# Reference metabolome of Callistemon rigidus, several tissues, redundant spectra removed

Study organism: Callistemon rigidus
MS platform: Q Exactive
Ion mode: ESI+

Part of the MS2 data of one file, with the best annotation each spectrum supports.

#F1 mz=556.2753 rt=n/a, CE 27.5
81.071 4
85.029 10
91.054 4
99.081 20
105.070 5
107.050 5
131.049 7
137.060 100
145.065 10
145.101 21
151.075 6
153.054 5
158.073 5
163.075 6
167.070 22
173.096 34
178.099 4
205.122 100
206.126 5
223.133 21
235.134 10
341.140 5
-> Likely formula C27H38O11 ([M+NH4]+, ion C27H42NO11+).
Peak formulas, by exact mass: 235.134 = C14H19O3+; 223.133 = C13H19O3+; 205.122 = C13H17O2+; 173.096 = C12H13O+; 167.070 = C9H11O3+; 163.075 = C10H11O2+; 153.054 = C8H9O3+; 151.075 = C9H11O2+; 145.101 = C11H13+; 145.065 = C10H9O+; 137.060 = C8H9O2+; 131.049 = C9H7O+; 107.050 = C7H7O+; 105.070 = C8H9+; 99.081 = C6H11O+; 91.054 = C7H7+; 85.029 = C4H5O2+; 81.071 = C6H9+

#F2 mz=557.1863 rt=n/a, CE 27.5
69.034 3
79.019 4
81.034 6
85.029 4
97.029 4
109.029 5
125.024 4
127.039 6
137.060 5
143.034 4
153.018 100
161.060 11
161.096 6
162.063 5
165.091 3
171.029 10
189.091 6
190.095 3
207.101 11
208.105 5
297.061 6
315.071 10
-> Likely formula C25H32O14 ([M+H]+, ion C25H33O14+).
Peak formulas, by exact mass: 315.071 = C13H15O9+; 297.061 = C13H13O8+; 207.101 = C12H15O3+; 189.091 = C12H13O2+; 171.029 = C7H7O5+; 161.096 = C11H13O+; 161.060 = C10H9O2+; 153.018 = C7H5O4+; 143.034 = C6H7O4+; 137.060 = C8H9O2+; 127.039 = C6H7O3+; 109.029 = C6H5O2+; 97.029 = C5H5O2+; 81.034 = C5H5O+

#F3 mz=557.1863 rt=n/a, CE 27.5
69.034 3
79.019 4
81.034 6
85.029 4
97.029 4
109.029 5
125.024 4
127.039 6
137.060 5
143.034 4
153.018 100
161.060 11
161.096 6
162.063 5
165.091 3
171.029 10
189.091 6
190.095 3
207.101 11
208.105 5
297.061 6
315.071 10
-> Likely formula C25H32O14 ([M+H]+, ion C25H33O14+).
Peak formulas, by exact mass: 315.071 = C13H15O9+; 297.061 = C13H13O8+; 207.101 = C12H15O3+; 189.091 = C12H13O2+; 171.029 = C7H7O5+; 161.096 = C11H13O+; 161.060 = C10H9O2+; 153.018 = C7H5O4+; 143.034 = C6H7O4+; 137.060 = C8H9O2+; 127.039 = C6H7O3+; 109.029 = C6H5O2+; 97.029 = C5H5O2+; 81.034 = C5H5O+

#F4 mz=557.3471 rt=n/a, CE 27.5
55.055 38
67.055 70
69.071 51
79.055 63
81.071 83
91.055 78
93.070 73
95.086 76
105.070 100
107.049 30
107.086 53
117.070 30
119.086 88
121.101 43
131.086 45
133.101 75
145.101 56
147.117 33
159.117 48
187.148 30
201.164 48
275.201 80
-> Composition C33H49O7+; not identified further.
Peak formulas, by exact mass: 275.201 = C18H27O2+; 201.164 = C15H21+; 187.148 = C14H19+; 159.117 = C12H15+; 147.117 = C11H15+; 145.101 = C11H13+; 133.101 = C10H13+; 131.086 = C10H11+; 121.101 = C9H13+; 119.086 = C9H11+; 117.070 = C9H9+; 107.086 = C8H11+; 107.049 = C7H7O+; 105.070 = C8H9+; 95.086 = C7H11+; 93.070 = C7H9+; 91.055 = C7H7+; 81.071 = C6H9+; 79.055 = C6H7+; 69.071 = C5H9+; 67.055 = C5H7+; 55.055 = C4H7+

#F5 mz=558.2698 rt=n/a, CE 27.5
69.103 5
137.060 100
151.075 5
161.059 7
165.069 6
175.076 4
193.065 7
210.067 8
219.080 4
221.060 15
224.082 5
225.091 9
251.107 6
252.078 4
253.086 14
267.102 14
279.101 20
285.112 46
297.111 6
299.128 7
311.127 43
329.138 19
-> Likely formula C30H36O9 ([M+NH4]+, ion C30H40NO9+).
Peak formulas, by exact mass: 311.127 = C19H19O4+; 299.128 = C18H19O4+; 297.111 = C18H17O4+; 285.112 = C17H17O4+; 279.101 = C18H15O3+; 267.102 = C17H15O3+; 253.086 = C16H13O3+; 251.107 = C17H15O2+; 225.091 = C15H13O2+; 221.060 = C15H9O2+; 193.065 = C14H9O+; 175.076 = C11H11O2+; 165.069 = C13H9+; 161.059 = C10H9O2+; 151.075 = C9H11O2+; 137.060 = C8H9O2+

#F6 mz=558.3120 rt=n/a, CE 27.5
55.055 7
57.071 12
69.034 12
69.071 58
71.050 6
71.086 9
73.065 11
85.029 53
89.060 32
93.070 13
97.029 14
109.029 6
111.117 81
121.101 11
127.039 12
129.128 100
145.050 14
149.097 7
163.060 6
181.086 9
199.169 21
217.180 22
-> Likely formula C24H44O13 ([M+NH4]+, ion C24H48NO13+). Likely class: Fatty Acyls.
Peak formulas, by exact mass: 217.180 = C12H25O3+; 199.169 = C12H23O2+; 181.086 = C10H13O3+; 163.060 = C6H11O5+; 149.097 = C10H13O+; 145.050 = C6H9O4+; 129.128 = C8H17O+; 127.039 = C6H7O3+; 121.101 = C9H13+; 111.117 = C8H15+; 109.029 = C6H5O2+; 97.029 = C5H5O2+; 93.070 = C7H9+; 89.060 = C4H9O2+; 85.029 = C4H5O2+; 73.065 = C4H9O+; 71.086 = C5H11+; 71.050 = C4H7O+; 69.071 = C5H9+; 69.034 = C4H5O+; 57.071 = C4H9+; 55.055 = C4H7+

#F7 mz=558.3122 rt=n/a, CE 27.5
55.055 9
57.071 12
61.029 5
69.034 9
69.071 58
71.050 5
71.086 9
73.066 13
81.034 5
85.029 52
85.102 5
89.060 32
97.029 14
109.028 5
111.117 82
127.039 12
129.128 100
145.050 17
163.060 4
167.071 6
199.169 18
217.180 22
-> Likely formula C24H44O13 ([M+NH4]+, ion C24H48NO13+). Likely class: Fatty Acyls.
Peak formulas, by exact mass: 217.180 = C12H25O3+; 199.169 = C12H23O2+; 167.071 = C9H11O3+; 163.060 = C6H11O5+; 145.050 = C6H9O4+; 129.128 = C8H17O+; 127.039 = C6H7O3+; 111.117 = C8H15+; 109.028 = C6H5O2+; 97.029 = C5H5O2+; 89.060 = C4H9O2+; 85.102 = C6H13+; 85.029 = C4H5O2+; 81.034 = C5H5O+; 73.066 = C4H9O+; 71.086 = C5H11+; 71.050 = C4H7O+; 69.071 = C5H9+; 69.034 = C4H5O+; 61.029 = C2H5O2+; 57.071 = C4H9+; 55.055 = C4H7+

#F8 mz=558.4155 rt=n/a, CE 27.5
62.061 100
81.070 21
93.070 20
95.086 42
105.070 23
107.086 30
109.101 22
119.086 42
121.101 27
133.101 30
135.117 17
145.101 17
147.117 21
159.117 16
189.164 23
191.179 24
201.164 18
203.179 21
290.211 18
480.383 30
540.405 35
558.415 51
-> Likely formula C34H55NO5 ([M+H]+, ion C34H56NO5+).
Candidates for C34H55NO5 [M+H]+, with the chance of each: CON(C)C(=O)C1(C)CCC2(C)CCC3(C)C(CC(=O)C4C5(C)CCC(OC(C)=O)C(C)(C)C5CCC43C)C2C1: 5%; CC(=O)OC1CCC2(C)C(CCC3(C)C2CC=C2C4C(O)C(C)(C)CCC4(C(=O)NCCO)CCC23C)C1(C)C (in silico): 4%; CC(=O)OC1CCC2(C)C(CCC3(C)C2CC=C2C4C(C)(CCC(C)C4(O)C(=O)NCCO)CCC23C)C1(C)C (in silico): 3%; CC(=O)OC1CCC2(C)C(CCC3(C)C2CC=C2C4C(C(=O)NCCO)(CCC(C)C4(C)O)CCC23C)C1(C)C (in silico): 3%; not listed: 85%
Peak formulas, by exact mass: 558.415 = C34H56NO5+ precursor; 540.405 = C34H54NO4+; 480.383 = C32H50NO2+; 290.211 = C18H28NO2+; 203.179 = C15H23+; 201.164 = C15H21+; 191.179 = C14H23+; 189.164 = C14H21+; 159.117 = C12H15+; 147.117 = C11H15+; 145.101 = C11H13+; 135.117 = C10H15+; 133.101 = C10H13+; 121.101 = C9H13+; 119.086 = C9H11+; 109.101 = C8H13+; 107.086 = C8H11+; 105.070 = C8H9+; 95.086 = C7H11+; 93.070 = C7H9+; 81.070 = C6H9+; 62.061 = C2H8NO+

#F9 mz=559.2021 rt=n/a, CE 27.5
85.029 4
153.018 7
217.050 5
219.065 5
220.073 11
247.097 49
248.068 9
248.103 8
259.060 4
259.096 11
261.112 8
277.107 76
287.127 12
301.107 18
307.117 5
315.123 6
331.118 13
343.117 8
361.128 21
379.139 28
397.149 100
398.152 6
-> Likely formula C25H34O14 ([M+H]+, ion C25H35O14+).
Peak formulas, by exact mass: 397.149 = C19H25O9+; 379.139 = C19H23O8+; 361.128 = C19H21O7+; 331.118 = C18H19O6+; 315.123 = C18H19O5+; 307.117 = C16H19O6+; 301.107 = C17H17O5+; 287.127 = C17H19O4+; 277.107 = C15H17O5+; 261.112 = C15H17O4+; 259.096 = C15H15O4+; 247.097 = C14H15O4+; 220.073 = C12H12O4+•; 219.065 = C12H11O4+; 217.050 = C12H9O4+; 153.018 = C7H5O4+; 85.029 = C4H5O2+

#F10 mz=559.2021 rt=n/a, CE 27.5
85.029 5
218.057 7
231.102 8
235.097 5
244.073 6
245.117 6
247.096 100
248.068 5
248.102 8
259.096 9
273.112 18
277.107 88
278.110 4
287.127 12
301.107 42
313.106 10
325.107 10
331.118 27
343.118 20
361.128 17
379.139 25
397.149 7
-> Likely formula C25H34O14 ([M+H]+, ion C25H35O14+).
Peak formulas, by exact mass: 397.149 = C19H25O9+; 379.139 = C19H23O8+; 361.128 = C19H21O7+; 331.118 = C18H19O6+; 301.107 = C17H17O5+; 287.127 = C17H19O4+; 277.107 = C15H17O5+; 273.112 = C16H17O4+; 259.096 = C15H15O4+; 247.096 = C14H15O4+; 245.117 = C15H17O3+; 235.097 = C13H15O4+; 231.102 = C14H15O3+; 85.029 = C4H5O2+

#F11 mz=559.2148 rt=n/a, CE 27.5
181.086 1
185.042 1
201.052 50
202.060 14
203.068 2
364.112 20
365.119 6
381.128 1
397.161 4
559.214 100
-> Likely formula C27H36O11 ([M+Na]+, ion C27H36NaO11+). Likely class: Lignan glycosides.
Peak formulas, by exact mass: 559.214 = C27H36NaO11+ precursor; 397.161 = C21H26NaO6+; 364.112 = C16H21NaO8+•; 202.060 = C10H11NaO3+•; 201.052 = C10H10NaO3+

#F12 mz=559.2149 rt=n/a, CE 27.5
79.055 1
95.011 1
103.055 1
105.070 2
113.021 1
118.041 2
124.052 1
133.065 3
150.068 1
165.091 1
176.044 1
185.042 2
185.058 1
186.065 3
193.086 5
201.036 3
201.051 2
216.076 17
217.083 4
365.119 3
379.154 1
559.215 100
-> Likely formula C27H36O11 ([M+Na]+, ion C27H36NaO11+).
Candidates for C27H36O11 [M+Na]+, with the chance of each: C=CCc1cc(OC)c(OC(C)C(OC2OC(CO)C(O)C(O)C2O)c2ccc(O)c(OC)c2)c(OC)c1 (in silico): 12%; C=CCc1cc(OC)c(OC(C)C(OC2OC(CO)C(O)C(O)C2O)c2ccc(OC)c(O)c2)c(OC)c1 (in silico): 5%; not listed: 83%
Peak formulas, by exact mass: 559.215 = C27H36NaO11+ precursor; 217.083 = C11H14NaO3+; 216.076 = C11H13NaO3+•; 201.036 = C6H10NaO6+; 193.086 = C11H13O3+; 186.065 = C10H11NaO2+•; 185.058 = C10H10NaO2+; 185.042 = C6H10NaO5+; 165.091 = C10H13O2+; 133.065 = C9H9O+; 113.021 = C3H6NaO3+; 105.070 = C8H9+; 103.055 = C8H7+; 95.011 = C3H4NaO2+; 79.055 = C6H7+

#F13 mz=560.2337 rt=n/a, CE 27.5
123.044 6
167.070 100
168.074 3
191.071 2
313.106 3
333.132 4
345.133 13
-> Likely formula C25H34O13 ([M+NH4]+, ion C25H38NO13+).
Peak formulas, by exact mass: 167.070 = C9H11O3+; 123.044 = C7H7O2+

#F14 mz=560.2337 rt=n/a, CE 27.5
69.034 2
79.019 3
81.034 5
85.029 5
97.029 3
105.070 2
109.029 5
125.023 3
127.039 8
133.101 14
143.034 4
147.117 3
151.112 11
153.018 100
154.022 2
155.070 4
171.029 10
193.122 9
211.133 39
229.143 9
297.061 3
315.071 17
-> Likely formula C25H34O13 ([M+NH4]+, ion C25H38NO13+). Likely class: Fatty Acyls.
Peak formulas, by exact mass: 315.071 = C13H15O9+; 229.143 = C12H21O4+; 211.133 = C12H19O3+; 193.122 = C12H17O2+; 171.029 = C7H7O5+; 155.070 = C8H11O3+; 153.018 = C7H5O4+; 151.112 = C10H15O+; 143.034 = C6H7O4+; 133.101 = C10H13+; 127.039 = C6H7O3+; 109.029 = C6H5O2+; 85.029 = C4H5O2+; 81.034 = C5H5O+

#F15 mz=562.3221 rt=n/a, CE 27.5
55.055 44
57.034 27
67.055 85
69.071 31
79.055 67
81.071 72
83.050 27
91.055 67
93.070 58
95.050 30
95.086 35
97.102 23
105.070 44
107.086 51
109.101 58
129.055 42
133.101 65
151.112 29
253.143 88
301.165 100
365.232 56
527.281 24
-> Likely formula C27H44O11 ([M+NH4]+, ion C27H48NO11+).
Peak formulas, by exact mass: 365.232 = C21H33O5+; 301.165 = C15H25O6+; 253.143 = C14H21O4+; 151.112 = C10H15O+; 133.101 = C10H13+; 129.055 = C6H9O3+; 109.101 = C8H13+; 107.086 = C8H11+; 105.070 = C8H9+; 97.102 = C7H13+; 95.086 = C7H11+; 95.050 = C6H7O+; 93.070 = C7H9+; 91.055 = C7H7+; 83.050 = C5H7O+; 81.071 = C6H9+; 79.055 = C6H7+; 69.071 = C5H9+; 67.055 = C5H7+; 57.034 = C3H5O+; 55.055 = C4H7+

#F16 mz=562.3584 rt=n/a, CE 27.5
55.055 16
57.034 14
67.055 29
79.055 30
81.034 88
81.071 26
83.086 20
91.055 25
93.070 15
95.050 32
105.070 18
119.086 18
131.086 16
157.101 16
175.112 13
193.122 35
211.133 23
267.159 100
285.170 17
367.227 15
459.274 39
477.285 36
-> Likely formula C28H48O10 ([M+NH4]+, ion C28H52NO10+).
Peak formulas, by exact mass: 477.285 = C27H41O7+; 459.274 = C27H39O6+; 285.170 = C15H25O5+; 267.159 = C15H23O4+; 211.133 = C12H19O3+; 193.122 = C12H17O2+; 175.112 = C12H15O+; 157.101 = C12H13+; 131.086 = C10H11+; 119.086 = C9H11+; 105.070 = C8H9+; 95.050 = C6H7O+; 93.070 = C7H9+; 91.055 = C7H7+; 83.086 = C6H11+; 81.071 = C6H9+; 81.034 = C5H5O+; 79.055 = C6H7+; 67.055 = C5H7+; 57.034 = C3H5O+; 55.055 = C4H7+

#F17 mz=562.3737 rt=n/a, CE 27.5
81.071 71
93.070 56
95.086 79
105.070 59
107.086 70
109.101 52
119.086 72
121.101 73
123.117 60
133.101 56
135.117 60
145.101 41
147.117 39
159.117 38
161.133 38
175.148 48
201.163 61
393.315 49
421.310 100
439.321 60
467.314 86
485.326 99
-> Likely formula C32H48O7 ([M+NH4]+, ion C32H52NO7+).
Candidates for C32H48O7 [M+NH4]+, with the chance of each: Acantrifoic acid A, C=C(CO)C1CCC2(C(=O)O)CCC3(C)C(CCC4C5(C)CCC(OC(C)=O)C(C)(C(=O)O)C5CCC43C)C12: 31%; not listed: 69%
Peak formulas, by exact mass: 485.326 = C30H45O5+; 439.321 = C29H43O3+; 421.310 = C29H41O2+; 393.315 = C28H41O+; 201.163 = C15H21+; 175.148 = C13H19+; 161.133 = C12H17+; 159.117 = C12H15+; 147.117 = C11H15+; 145.101 = C11H13+; 135.117 = C10H15+; 133.101 = C10H13+; 123.117 = C9H15+; 121.101 = C9H13+; 119.086 = C9H11+; 109.101 = C8H13+; 107.086 = C8H11+; 105.070 = C8H9+; 95.086 = C7H11+; 93.070 = C7H9+; 81.071 = C6H9+

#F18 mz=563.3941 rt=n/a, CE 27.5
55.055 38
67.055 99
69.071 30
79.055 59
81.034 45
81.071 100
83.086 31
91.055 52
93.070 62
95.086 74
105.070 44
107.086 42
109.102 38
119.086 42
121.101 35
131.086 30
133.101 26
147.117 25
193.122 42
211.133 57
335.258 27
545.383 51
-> Composition C33H55O7+; not identified further.
Peak formulas, by exact mass: 545.383 = C33H53O6+; 335.258 = C21H35O3+; 211.133 = C12H19O3+; 193.122 = C12H17O2+; 147.117 = C11H15+; 133.101 = C10H13+; 131.086 = C10H11+; 121.101 = C9H13+; 119.086 = C9H11+; 109.102 = C8H13+; 107.086 = C8H11+; 105.070 = C8H9+; 95.086 = C7H11+; 93.070 = C7H9+; 91.055 = C7H7+; 83.086 = C6H11+; 81.071 = C6H9+; 81.034 = C5H5O+; 79.055 = C6H7+; 69.071 = C5H9+; 67.055 = C5H7+; 55.055 = C4H7+

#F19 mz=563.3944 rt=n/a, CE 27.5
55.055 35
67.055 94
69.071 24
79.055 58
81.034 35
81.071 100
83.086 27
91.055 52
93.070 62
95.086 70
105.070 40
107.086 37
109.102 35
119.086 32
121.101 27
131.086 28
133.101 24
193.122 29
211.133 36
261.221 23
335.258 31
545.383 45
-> Composition C33H55O7+; not identified further.
Peak formulas, by exact mass: 545.383 = C33H53O6+; 335.258 = C21H35O3+; 261.221 = C18H29O+; 211.133 = C12H19O3+; 193.122 = C12H17O2+; 133.101 = C10H13+; 131.086 = C10H11+; 121.101 = C9H13+; 119.086 = C9H11+; 109.102 = C8H13+; 107.086 = C8H11+; 105.070 = C8H9+; 95.086 = C7H11+; 93.070 = C7H9+; 91.055 = C7H7+; 83.086 = C6H11+; 81.071 = C6H9+; 81.034 = C5H5O+; 79.055 = C6H7+; 69.071 = C5H9+; 67.055 = C5H7+; 55.055 = C4H7+

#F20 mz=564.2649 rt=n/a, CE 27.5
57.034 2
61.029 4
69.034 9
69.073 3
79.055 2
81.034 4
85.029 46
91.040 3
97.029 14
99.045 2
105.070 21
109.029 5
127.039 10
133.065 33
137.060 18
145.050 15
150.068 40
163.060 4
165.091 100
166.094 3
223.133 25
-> Likely formula C25H38O13 ([M+NH4]+, ion C25H42NO13+).
Peak formulas, by exact mass: 223.133 = C13H19O3+; 165.091 = C10H13O2+; 163.060 = C6H11O5+; 150.068 = C9H10O2+•; 145.050 = C6H9O4+; 137.060 = C8H9O2+; 133.065 = C9H9O+; 127.039 = C6H7O3+; 109.029 = C6H5O2+; 105.070 = C8H9+; 97.029 = C5H5O2+; 85.029 = C4H5O2+; 81.034 = C5H5O+; 69.034 = C4H5O+; 61.029 = C2H5O2+
